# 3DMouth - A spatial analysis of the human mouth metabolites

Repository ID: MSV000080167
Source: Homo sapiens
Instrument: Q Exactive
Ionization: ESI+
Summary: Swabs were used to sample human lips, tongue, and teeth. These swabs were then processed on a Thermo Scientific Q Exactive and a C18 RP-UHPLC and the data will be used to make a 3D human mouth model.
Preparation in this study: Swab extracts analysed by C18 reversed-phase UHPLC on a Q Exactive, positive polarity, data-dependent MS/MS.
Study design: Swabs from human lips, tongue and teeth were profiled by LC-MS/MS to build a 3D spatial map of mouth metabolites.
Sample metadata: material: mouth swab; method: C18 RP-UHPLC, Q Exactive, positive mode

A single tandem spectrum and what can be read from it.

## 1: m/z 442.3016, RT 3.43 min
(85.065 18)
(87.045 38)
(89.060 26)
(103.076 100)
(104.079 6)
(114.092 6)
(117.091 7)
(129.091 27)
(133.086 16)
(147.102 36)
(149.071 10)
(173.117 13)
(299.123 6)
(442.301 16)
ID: Likely formula C20H40O9 ([M+NH4]+, ion C20H44NO9+). Class: Organooxygen compounds. Confidence 0.99.
Candidates for C20H40O9 [M+NH4]+, with the chance of each: C=CCOCCOCCOCCOCCOCCOCCOCCOCCOC: 0.26; not listed: 0.74
